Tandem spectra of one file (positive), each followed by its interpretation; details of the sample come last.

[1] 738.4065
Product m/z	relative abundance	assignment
95.049	3029	C6H7O+
97.065	1700	C6H9O+
111.080	1609	C7H11O+
123.080	1094	C8H11O+
147.117	1237	C11H15+
161.096	1977	C11H13O+
189.127	1643	C13H17O+
463.283	4133
481.294	9999	C30H41O5+
499.305	1712
-> Neutral formula C38H56O13 ([M+NH4]+); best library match Cucurbitacin B 2-O-beta-D-glucoside, SMILES CC(=O)OC(C)(C)C=CC(=O)C(C)(O)C1C(O)CC2(C)C3CC=C4C(CC(OC5OC(CO)C(O)C(O)C5O)C(=O)C4(C)C)C3(C)C(=O)CC12C. Stereochemistry is not determined. Belongs to Steroids and steroid derivatives. Observed at 217 s.

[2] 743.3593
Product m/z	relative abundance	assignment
351.142	2915
683.339	9999	C36H52NaO11+ (loss of C2H4O2)
743.359	5839	C38H56NaO13+ (precursor)
-> Likely formula C38H56O13 ([M+Na]+, ion C38H56NaO13+). Class: Steroids and steroid derivatives. Estimated probability 0.96. Observed at 219 s.
Candidates for C38H56O13 [M+Na]+, with the chance of each: Cucurbitacin B 2-O-beta-D-glucoside, CC(=O)OC(C)(C)C=CC(=O)C(C)(O)C1C(O)CC2(C)C3CC=C4C(CC(OC5OC(CO)C(O)C(O)C5O)C(=O)C4(C)C)C3(C)C(=O)CC12C 0.16 | CC(=O)OC(C)(C)C=CC(=O)C(C)(O)C1C(OC2OC(CO)C(O)C(O)C2O)CC2(C)C3CC=C4C(CC(O)C(=O)C4(C)C)C3(C)C(=O)CC12C 0.03 | none of these 0.81

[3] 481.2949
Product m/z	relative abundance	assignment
95.049	7831	C6H7O+
105.070	1122	C8H9+
123.080	1933	C8H11O+
147.117	2561	C11H15+
159.117	1111	C12H15+
171.117	2063	C13H15+
175.111	1632	C12H15O+
189.127	2915	C13H17O+
463.285	1810	C30H39O4+ (loss of H2O)
481.294	9999	C30H41O5+ (precursor)
-> Composition C30H41O5+; not identified further. Class: Steroids and steroid derivatives. Estimated probability 1.00. Observed at 220 s.

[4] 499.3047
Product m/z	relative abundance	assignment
95.049	9999	C6H7O+
97.065	8461	C6H9O+
105.070	3401	C8H9+
111.080	5869	C7H11O+
133.101	3164	C10H13+
147.117	3427	C11H15+
159.117	3047	C12H15+
161.096	6645	C11H13O+
189.127	4343	C13H17O+
481.294	4589	C30H41O5+ (loss of H2O)
-> Composition C30H43O6+; not identified further. Class: Steroids and steroid derivatives. Estimated probability 1.00. Observed at 221 s.

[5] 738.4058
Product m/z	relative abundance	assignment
95.049	1832	C6H7O+
97.065	1313	C6H9O+
111.080	1137	C7H11O+
161.096	1355	C11H13O+
175.112	800	C12H15O+
189.127	1142	C13H17O+
421.273	859	C28H37O3+
463.284	4118
481.294	9999	C30H41O5+
499.305	1853	C30H43O6+
-> [M+NH4]+, C38H56O13, CC(=O)OC(C)(C)C=CC(=O)C(C)(O)C1C(O)CC2(C)C3CC=C4C(CC(OC5OC(CO)C(O)C(O)C5O)C(=O)C4(C)C)C3(C)C(=O)CC12C, Cucurbitacin B 2-O-beta-D-glucoside [level 2] Isomers are not excluded. Compound class: Lipids and lipid-like molecules / Steroids and steroid derivatives. Observed at 222 s.

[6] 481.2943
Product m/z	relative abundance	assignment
95.049	6762	C6H7O+
97.064	1850	C6H9O+
123.080	1279	C8H11O+
133.101	1048	C10H13+
145.101	994	C11H13+
147.117	1577	C11H15+
151.111	1048	C10H15O+
189.127	2676	C13H17O+
463.285	2108	C30H39O4+ (loss of H2O)
481.295	9999	C30H41O5+ (precursor)
-> Composition C30H41O5+; not identified further. Class: Steroids and steroid derivatives. May be an in-source fragment. Estimated probability 1.00. Observed at 225 s.

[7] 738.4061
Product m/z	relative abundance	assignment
95.049	2484	C6H7O+
97.065	1711	C6H9O+
111.080	1703	C7H11O+
147.117	1099	C11H15+
161.096	1595	C11H13O+
171.117	859	C13H15+
189.127	1725	C13H17O+
463.283	3542
481.294	9999	C30H41O5+
499.304	1810
-> C38H56O13, seen as [M+NH4]+. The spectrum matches Cucurbitacin B 2-O-beta-D-glucoside, CC(=O)OC(C)(C)C=CC(=O)C(C)(O)C1C(O)CC2(C)C3CC=C4C(CC(OC5OC(CO)C(O)C(O)C5O)C(=O)C4(C)C)C3(C)C(=O)CC12C (MSI level 2). Isomers are not excluded. Belongs to Lipids and lipid-like molecules > Steroids and steroid derivatives. Observed at 227 s.

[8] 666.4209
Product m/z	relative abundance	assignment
107.085	1734	C8H11+
109.101	2961	C8H13+
195.139	1869	C12H19O2+
327.231	9184	C22H31O2+
351.232	1656	C24H31O2+
369.242	9999	C24H33O3+
387.250	1581
439.322	2190	C29H43O3+
451.320	1946
469.330	4265	C30H45O4+
-> Likely formula C36H56O10 ([M+NH4]+, ion C36H60NO10+). Estimated probability 0.90. Observed at 233 s.

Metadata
Organism: Cucumis melo and Bacillus subtilis
MS platform: Q Exactive
Preparation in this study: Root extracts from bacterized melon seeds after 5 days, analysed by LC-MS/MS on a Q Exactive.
Material: seed root
Setting: root position: mitad
Time: 5 days
Strain: FZB42
Genotype: bmyA knockout
Project: Bacterized roots 3
Keywords: bacterial interactions
